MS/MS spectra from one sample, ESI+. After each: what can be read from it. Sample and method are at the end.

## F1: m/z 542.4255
**SMALL (0-20%)** 525.400 [C27H57O9+] 371.228 [C16H35O9+] 243.232 [C15H31O2+] 177.112 [C8H17O4+] 117.091 [C6H13O2+] 97.101 [C7H13+] 87.044 [C4H7O2+] 85.101 [C6H13+]
**LARGE (20-100%)** 133.086 [C6H13O3+] 89.060 [C4H9O2+]
What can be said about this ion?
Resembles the [M+NH4]+ spectrum of Polidocanol (CCCCCCCCCCCCOCCOCCOCCOCCOCCOCCOCCOCCOCCO, m/z 600.4681); the precursor differs by -C3H6O. Likely C27H56O9, observed as [M+NH4]+. The formula is firmer than the structure. RT 6.1 min.

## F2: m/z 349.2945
**SMALL (0-20%)** 349.295 [C19H41O5+ precursor] 195.123 [C8H19O5+] 177.112 151.097 [C6H15O4+] 107.070 [C4H11O3+]
**LARGE (20-100%)** 133.086 89.060 85.101 [C6H13+]
What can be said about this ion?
The ion is C19H41O5+. (p = 1.00). RT 6.1 min.

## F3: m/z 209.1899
**SMALL (0-20%)** 153.127 [C10H17O+] 139.112 [C9H15O+] 135.117 [C10H15+] 125.096 [C8H13O+] 121.101 [C9H13+] 113.096 [C7H13O+] 109.101 [C8H13+] 107.085 [C8H11+] 97.101 [C7H13+] 97.065 [C6H9O+] 95.085 [C7H11+] 93.070 [C7H9+] 85.101 [C6H13+] 83.086 [C6H11+] 83.049 [C5H7O+] 81.070 [C6H9+] 79.054 [C6H7+]
**LARGE (20-100%)** 209.190 [C14H25O+ precursor] 111.080 [C7H11O+]
Identity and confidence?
The ion is C14H25O+. (p = 1.00). RT 6.2 min.

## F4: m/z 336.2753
**SMALL (0-20%)** 319.285 179.092 [C7H15O5+] 133.086 107.070 [C4H11O3+] 103.075 [C5H11O2+] 87.044 [C4H7O2+]
**LARGE (20-100%)** 151.096 [C6H15O4+] 117.055 [C5H9O3+] 89.060 85.101 [C6H13+]
Which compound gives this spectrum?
Ion C17H38NO5+, likely [M+NH4]+ of C17H34O5; structure open. (p = 0.98). RT 6.2 min.
Ranked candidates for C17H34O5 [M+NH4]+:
methyl 2-[2-(2-decoxyethoxy)ethoxy]acetate, CCCCCCCCCCOCCOCCOCC(=O)OC, p=0.22
not listed, p=0.78

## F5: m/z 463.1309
**SMALL (0-20%)** 355.069 [C19H10F3N2O2+] 297.081 [C17H15NO2S+•] 285.011 283.029 [C15H9NO3S+•] 281.051 [C16H7F2N2O+] 276.764 268.979 227.022 222.746 169.102 165.111 161.133 161.096 [C11H13O+] 157.121 [C9H17O2+] 149.046 133.101 [C10H13+] 119.085 [C9H11+] 109.101 [C8H13+] 107.086 [C8H11+] 95.085 [C7H11+] 93.070 [C7H9+] 91.870 85.065 [C5H9O+] 81.070 [C6H9+]
**LARGE (20-100%)** 299.061 [C16H13NO3S+•] 225.043 223.063 167.055 91.058 [C4H11S+]
Annotation?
The ion is C23H22F3N2O3S+. (p = 0.99). RT 6.2 min.

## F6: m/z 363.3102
**SMALL (0-20%)** 363.307 [C20H43O5+ precursor] 209.201 195.123 [C8H19O5+] 177.112 151.097 [C6H15O4+] 111.117 [C8H15+] 107.070 [C4H11O3+] 85.101 [C6H13+]
**LARGE (20-100%)** 133.086 89.060
Which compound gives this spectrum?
The ion is C20H43O5+. (p = 1.00). RT 6.3 min.

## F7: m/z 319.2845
**SMALL (0-20%)** 133.086 107.070 [C4H11O3+] 85.101 [C6H13+]
**LARGE (20-100%)** 151.097 [C6H15O4+] 89.060
Which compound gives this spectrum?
Level 3: C18H38O4 | [M+H]+ | Triethylene Glycol Monododecyl Ether or isomer | CCCCCCCCCCCCOCCOCCOCCO Chain, branch and double-bond positions are not determined. RT 6.3 min.

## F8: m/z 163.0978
**SMALL (0-20%)** 140.082 97.076 [C5H9N2+] 95.060 [C5H7N2+]
**LARGE (20-100%)** 163.098 [C8H11N4+ precursor] 136.087 [C7H10N3+] 123.079 [C6H9N3+•] 122.071 [C6H8N3+] 82.053 81.045 [C4H5N2+]
Identity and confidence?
The ion is C8H11N4+. (p = 1.00). RT 6.3 min.

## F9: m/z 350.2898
**SMALL (0-20%)** 333.298 117.055 [C5H9O3+] 107.070 [C4H11O3+] 101.096 [C6H13O+]
**LARGE (20-100%)** 151.096 [C6H15O4+] 133.086 89.060 85.101 [C6H13+]
What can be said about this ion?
Ion C18H40NO5+, likely [M+NH4]+ of C18H36O5; structure open. Class: Carboxylic acids and derivatives. (p = 0.95). RT 6.3 min.
Ranked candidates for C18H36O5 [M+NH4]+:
CCCCCCCCCCCOCCOCCOCC(=O)OC (in silico), p=0.08
CCCCCCCCCCCOCCOCCOCCOC=O (in silico), p=0.04
not listed, p=0.88

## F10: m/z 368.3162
**SMALL (0-20%)** 109.101 [C8H13+] 95.085 [C7H11+]
**LARGE (20-100%)** 186.149 [C10H20NO2+] 154.123 [C9H16NO+]
What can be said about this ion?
Ion C22H42NO3+, likely [M+H]+ of C22H41NO3; structure open. (p = 0.98). RT 6.4 min.

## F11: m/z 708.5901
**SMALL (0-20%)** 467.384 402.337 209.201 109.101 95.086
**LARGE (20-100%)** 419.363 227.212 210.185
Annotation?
No confident match or formula. RT 6.4 min.

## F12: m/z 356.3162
**SMALL (0-20%)** 356.316 [C21H42NO3+ precursor] 310.310 [C20H40NO+] 229.180 [C13H25O3+] 226.179 216.196 [C12H26NO2+] 195.174 [C13H23O+] 173.118 [C9H17O3+] 172.133 [C9H18NO2+] 151.148 [C11H19+] 149.132 [C11H17+] 147.117 [C11H15+] 141.127 [C9H17O+] 137.096 [C9H13O+] 135.117 [C10H15+] 133.101 [C10H13+] 125.096 [C8H13O+] 121.101 [C9H13+] 119.086 [C9H11+] 111.117 [C8H15+] 111.080 [C7H11O+] 107.086 [C8H11+] 97.065 [C6H9O+] 93.070 [C7H9+] 91.868
**LARGE (20-100%)** 228.196 [C13H26NO2+] 212.201 [C13H26NO+] 211.169 [C13H23O2+] 193.159 [C13H21O+] 177.163 [C13H21+] 175.148 [C13H19+] 127.112 [C8H15O+] 109.101 [C8H13+] 97.101 [C7H13+] 95.086 [C7H11+] 83.086 [C6H11+] 81.070 [C6H9+]
Annotation?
The ion is C21H42NO3+. (p = 0.94). RT 6.4 min.

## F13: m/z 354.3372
**SMALL (0-20%)** 337.311 [C22H41O2+] 309.315 [C21H41O+] 301.289 [C22H37+] 193.159 [C13H21O+] 189.164 [C14H21+] 179.143 [C12H19O+] 175.148 [C13H19+] 165.127 [C11H17O+] 163.148 [C12H19+] 161.133 [C12H17+] 155.143 [C10H19O+] 151.148 [C11H19+] 151.112 [C10H15O+] 149.133 [C11H17+] 147.117 [C11H15+] 141.128 [C9H17O+] 139.112 [C9H15O+] 137.132 [C10H17+] 135.117 [C10H15+] 133.101 [C10H13+] 119.085 [C9H11+] 107.086 [C8H11+] 95.016 93.070 [C7H9+]
**LARGE (20-100%)** 354.337 [C22H44NO2+ precursor] 319.300 [C22H39O+] 125.132 [C9H17+] 123.117 [C9H15+] 121.101 [C9H13+] 111.117 [C8H15+] 109.101 [C8H13+] 97.101 [C7H13+] 95.085 [C7H11+] 85.101 [C6H13+] 83.086 [C6H11+] 81.070 [C6H9+]
Annotation?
The ion is C22H44NO2+. (p = 0.96). RT 6.5 min.

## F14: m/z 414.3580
**SMALL (0-20%)** 212.201 [C13H26NO+] 211.169 [C13H23O2+] 195.174 [C13H23O+] 177.164 [C13H21+] 151.148 [C11H19+] 147.117 [C11H15+] 133.101 [C10H13+] 121.101 [C9H13+] 119.086 [C9H11+] 111.081 [C7H11O+] 109.101 [C8H13+] 97.101 [C7H13+] 83.086 [C6H11+] 81.070 [C6H9+] 75.044 [C3H7O2+]
**LARGE (20-100%)** 228.196 [C13H26NO2+] 210.185 [C13H24NO+] 193.159 [C13H21O+] 175.148 [C13H19+] 95.085 [C7H11+]
Best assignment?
Tentative composition C24H48NO4+. (p = 0.85). RT 6.5 min.

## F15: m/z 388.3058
**SMALL (0-20%)** 178.107 [C7H16NO4+] 128.071 [C6H10NO2+] 116.071 [C5H10NO2+]
**LARGE (20-100%)** 388.305 [C21H42NO5+ precursor] 255.232 [C16H31O2+] 160.097 [C7H14NO3+] 100.076 [C5H10NO+]
Annotation?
Tentative composition C21H42NO5+. (p = 0.87). RT 6.6 min.

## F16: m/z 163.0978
**SMALL (0-20%)** 140.082 121.101 97.076 [C5H9N2+] 95.060 [C5H7N2+] 81.070 [C6H9+]
**LARGE (20-100%)** 163.098 [C8H11N4+ precursor] 136.087 [C7H10N3+] 123.079 [C6H9N3+•] 122.071 [C6H8N3+] 82.053 81.045 [C4H5N2+]
Which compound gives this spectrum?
The ion is C8H11N4+. (p = 1.00). RT 6.7 min.

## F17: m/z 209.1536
**SMALL (0-20%)** 192.149 191.143 [C13H19O+] 174.137 166.123 163.148 [C12H19+] 163.112 [C11H15O+] 163.098 150.066 147.117 [C11H15+] 145.101 [C11H13+] 135.117 [C10H15+] 135.080 [C9H11O+] 133.101 [C10H13+] 126.091 113.084 111.080 [C7H11O+] 105.070 [C8H9+] 98.072 98.060 94.078 91.054 [C7H7+] 83.086 [C6H11+]
**LARGE (20-100%)** 209.154 [C13H21O2+ precursor] 173.133 [C13H17+] 149.133 [C11H17+] 149.096 [C10H13O+] 131.086 [C10H11+] 121.101 [C9H13+] 114.091 109.101 [C8H13+] 107.086 [C8H11+] 97.065 [C6H9O+] 95.086 [C7H11+] 93.070 [C7H9+] 81.070 [C6H9+] 79.054 [C6H7+]
Best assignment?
The ion is C13H21O2+. (p = 1.00). RT 6.7 min.

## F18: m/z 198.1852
**SMALL (0-20%)** 181.101 156.174 142.123 [C8H16NO+] 139.149 [C10H19+] 139.112 [C9H15O+] 135.117 [C10H15+] 128.107 [C7H14NO+] 125.096 [C8H13O+] 123.116 [C9H15+] 113.858 111.117 [C8H15+] 109.101 [C8H13+] 95.085 [C7H11+] 93.070 [C7H9+] 86.060 [C4H8NO+] 85.065 [C5H9O+] 79.054 [C6H7+]
**LARGE (20-100%)** 198.185 [C12H24NO+ precursor] 181.158 [C12H21O+] 163.148 [C12H19+] 121.101 [C9H13+] 114.092 [C6H12NO+] 111.081 [C7H11O+] 107.085 [C8H11+] 100.076 [C5H10NO+] 97.101 [C7H13+] 97.065 [C6H9O+] 91.054 83.086 [C6H11+] 81.070 [C6H9+]
Identity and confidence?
Level 3: related to the [M+H-H2O]+ ion of 3-hydroxylauric acid, CCCCCCCCCC(O)CC(=O)O, with +HN -O (-0.9840 Da). Ion formula C12H24NO+. Most simply O replaced by NH (such as acid to amide), position undetermined. The link is tentative. RT 6.7 min.

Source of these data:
Source given for the study: environmental samples
Instrument: Q Exactive
Material: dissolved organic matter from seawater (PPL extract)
Extract: solid phase extraction (PPL), methanol
Method: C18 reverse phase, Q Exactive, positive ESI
Title: Lab ETNP 2017 and 2018
